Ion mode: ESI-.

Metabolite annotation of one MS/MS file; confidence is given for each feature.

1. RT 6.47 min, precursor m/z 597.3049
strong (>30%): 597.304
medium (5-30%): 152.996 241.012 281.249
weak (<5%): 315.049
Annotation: Likely formula C27H51O12P ([M-H]-, ion C27H50O12P-). Likely class: Glycerophospholipids.
Annotated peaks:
- 597.304 precursor
- 315.049 C9H16O10P-
- 281.249 C18H33O2-
- 241.012 C6H10O8P-
- 152.996 C3H6O5P-

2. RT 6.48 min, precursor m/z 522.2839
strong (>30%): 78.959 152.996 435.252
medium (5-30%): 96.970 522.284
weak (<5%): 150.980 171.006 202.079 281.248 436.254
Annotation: LPS 18:1, C24H46NO9P, [M-H]- (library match).
Annotated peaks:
- 522.284 precursor
- 435.252 C21H40O7P- (loss of C3H5NO2)
- 171.006 C3H8O6P-
- 152.996 C3H6O5P-
- 96.970 H2O4P-
- 78.959 O3P-

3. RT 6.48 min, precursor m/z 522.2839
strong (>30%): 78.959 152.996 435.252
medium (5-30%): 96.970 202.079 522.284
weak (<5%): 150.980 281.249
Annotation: C24H46NO9P, seen as [M-H]-: LPS 18:1. Double-bond position and branching are not determined. Belongs to lysophosphatidylserine.
Annotated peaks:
- 522.284 precursor
- 435.252 C21H40O7P- (loss of C3H5NO2)
- 152.996 C3H6O5P-
- 96.970 H2O4P-
- 78.959 O3P-

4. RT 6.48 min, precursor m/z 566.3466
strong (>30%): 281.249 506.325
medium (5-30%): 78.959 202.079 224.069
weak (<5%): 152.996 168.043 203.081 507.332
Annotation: Lipid: LPC 18:1 (C26H52NO7P, [M+HCOO]-). Double-bond position and branching are not determined.
Annotated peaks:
- 506.325 C25H49NO7P- (loss of C2H4O2)
- 281.249 C18H33O2-
- 224.069 C7H15NO5P-
- 78.959 O3P-

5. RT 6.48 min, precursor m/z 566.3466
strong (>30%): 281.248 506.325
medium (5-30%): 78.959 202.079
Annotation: Likely formula C26H52NO7P ([M+HCOO]-, ion C27H53NO9P-). Likely class: Glycerophospholipids.
Annotated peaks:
- 506.325 C25H49NO7P- (loss of C2H4O2)
- 281.248 C18H33O2-
- 78.959 O3P-

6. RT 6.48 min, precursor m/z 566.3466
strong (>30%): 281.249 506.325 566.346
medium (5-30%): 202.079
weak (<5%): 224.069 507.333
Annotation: Lipid: LPC 18:1 (C26H52NO7P, [M+HCOO]-).
Annotated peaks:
- 566.346 precursor
- 506.325 C25H49NO7P- (loss of C2H4O2)
- 281.249 C18H33O2-
- 224.069 C7H15NO5P-

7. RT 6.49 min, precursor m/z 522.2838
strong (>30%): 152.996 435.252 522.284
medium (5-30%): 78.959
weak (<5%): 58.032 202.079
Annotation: Lipid LPS 18:1 (C24H46NO9P, [M-H]-); chains and positions are not fixed.
Annotated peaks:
- 522.284 precursor
- 435.252 C21H40O7P- (loss of C3H5NO2)
- 152.996 C3H6O5P-
- 78.959 O3P-

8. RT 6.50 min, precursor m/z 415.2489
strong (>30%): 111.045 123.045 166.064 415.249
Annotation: Likely formula C25H36O5 ([M-H]-, ion C25H35O5-).
Candidates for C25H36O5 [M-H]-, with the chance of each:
- CC(C)=CCC12CC3C(CC(C(C)(C)O)C3(C)C)(C(=O)C(C(=O)C(C)C)C1=O)C2=O 0.13
- other 0.87
Annotated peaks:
- 415.249 precursor
- 166.064 C9H10O3-•
- 123.045 C7H7O2-
- 111.045 C6H7O2-

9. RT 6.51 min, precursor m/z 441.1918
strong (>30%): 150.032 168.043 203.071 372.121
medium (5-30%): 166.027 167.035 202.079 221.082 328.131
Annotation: Composition C25H29O7-; not identified further.
Annotated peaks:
- 372.121 C20H20O7-•
- 328.131 C19H20O5-•
- 221.082 C12H13O4-
- 203.071 C12H11O3-
- 168.043 C8H8O4-•
- 167.035 C8H7O4-
- 166.027 C8H6O4-•
- 150.032 C8H6O3-•

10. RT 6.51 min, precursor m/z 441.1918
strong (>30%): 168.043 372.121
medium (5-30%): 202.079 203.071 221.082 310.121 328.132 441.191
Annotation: Composition C25H29O7-; not identified further.
Annotated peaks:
- 441.191 precursor
- 372.121 C20H20O7-•
- 328.132 C19H20O5-•
- 221.082 C12H13O4-
- 203.071 C12H11O3-
- 168.043 C8H8O4-•

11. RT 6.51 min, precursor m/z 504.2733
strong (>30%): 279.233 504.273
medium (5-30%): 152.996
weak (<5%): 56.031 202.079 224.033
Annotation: Likely formula C24H44NO8P ([M-H]-, ion C24H43NO8P-). Likely class: Glycerophospholipids.
Candidates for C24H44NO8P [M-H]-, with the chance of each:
- CCCCCC=CCC=CCCCCCCCC(=O)OCC(O)COP(=O)(O)OCCNC=O (in silico) 0.18
- CCCCC=CCC=CCCCCCCCC(=O)NCCOP(=O)(O)OCC(O)COC(C)=O 0.06
- other 0.76
Annotated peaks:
- 504.273 precursor
- 279.233 C18H31O2-
- 224.033 C6H11NO6P-
- 152.996 C3H6O5P-

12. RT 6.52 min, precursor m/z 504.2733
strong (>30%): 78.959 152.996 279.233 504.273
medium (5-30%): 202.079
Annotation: Likely formula C24H44NO8P ([M-H]-, ion C24H43NO8P-). Likely class: Glycerophospholipids.
Candidates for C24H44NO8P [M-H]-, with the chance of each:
- CCCCCC=CCC=CCCCCCCCC(=O)OCC(O)COP(=O)(O)OCCNC=O (in silico) 0.18
- CCCCC=CCC=CCCCCCCCC(=O)NCCOP(=O)(O)OCC(O)COC(C)=O 0.06
- other 0.76
Annotated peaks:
- 504.273 precursor
- 279.233 C18H31O2-
- 152.996 C3H6O5P-
- 78.959 O3P-

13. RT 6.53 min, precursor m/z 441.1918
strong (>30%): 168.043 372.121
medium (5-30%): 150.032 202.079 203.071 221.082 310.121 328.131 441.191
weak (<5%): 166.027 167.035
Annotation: Composition C25H29O7-; not identified further.
Annotated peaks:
- 441.191 precursor
- 372.121 C20H20O7-•
- 328.131 C19H20O5-•
- 221.082 C12H13O4-
- 203.071 C12H11O3-
- 168.043 C8H8O4-•

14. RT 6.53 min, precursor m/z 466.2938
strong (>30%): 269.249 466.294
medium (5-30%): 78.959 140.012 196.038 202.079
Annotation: Lipid: LPE 17:0 (C22H46NO7P, [M-H]-).
Annotated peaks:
- 466.294 precursor
- 269.249 C17H33O2- (loss of C5H12NO5P)
- 196.038 C5H11NO5P-
- 140.012 C2H7NO4P-
- 78.959 O3P-

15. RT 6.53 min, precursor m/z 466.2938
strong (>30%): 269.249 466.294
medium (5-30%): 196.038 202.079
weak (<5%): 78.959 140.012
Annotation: LPE 17:0, C22H46NO7P, [M-H]-; lysophosphatidylethanolamine by its class-specific fragments.
Annotated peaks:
- 466.294 precursor
- 269.249 C17H33O2- (loss of C5H12NO5P)
- 196.038 C5H11NO5P-

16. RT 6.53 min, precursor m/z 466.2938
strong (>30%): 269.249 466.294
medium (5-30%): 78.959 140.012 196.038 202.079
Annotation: [M-H]- of LPE 17:0, C22H46NO7P (rule-based lipid annotation).
Annotated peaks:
- 466.294 precursor
- 269.249 C17H33O2- (loss of C5H12NO5P)
- 196.038 C5H11NO5P-
- 140.012 C2H7NO4P-
- 78.959 O3P-

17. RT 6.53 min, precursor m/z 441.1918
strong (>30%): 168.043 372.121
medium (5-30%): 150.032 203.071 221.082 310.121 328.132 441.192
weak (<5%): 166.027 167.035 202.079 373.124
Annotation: Composition C25H29O7-; not identified further.
Annotated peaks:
- 441.192 precursor
- 372.121 C20H20O7-•
- 328.132 C19H20O5-•
- 221.082 C12H13O4-
- 203.071 C12H11O3-
- 168.043 C8H8O4-•

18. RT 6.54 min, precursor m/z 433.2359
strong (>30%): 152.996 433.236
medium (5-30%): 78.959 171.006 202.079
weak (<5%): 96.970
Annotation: Likely formula C21H39O7P ([M-H]-, ion C21H38O7P-). Likely class: Glycerophospholipids.
Annotated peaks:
- 433.236 precursor
- 171.006 C3H8O6P-
- 152.996 C3H6O5P-
- 78.959 O3P-

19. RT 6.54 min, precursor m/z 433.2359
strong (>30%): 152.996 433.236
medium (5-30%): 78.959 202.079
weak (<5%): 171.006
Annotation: Likely formula C21H39O7P ([M-H]-, ion C21H38O7P-). Likely class: Glycerophospholipids.
Annotated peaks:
- 433.236 precursor
- 171.006 C3H8O6P-
- 152.996 C3H6O5P-
- 78.959 O3P-

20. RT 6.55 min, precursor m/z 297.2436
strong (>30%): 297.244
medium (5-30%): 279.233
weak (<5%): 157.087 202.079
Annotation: Composition C18H33O3-; not identified further. Likely class: Fatty Acyls.
Annotated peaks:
- 297.244 precursor
- 279.233 C18H31O2- (loss of H2O)
- 157.087 C8H13O3- (loss of C10H20)
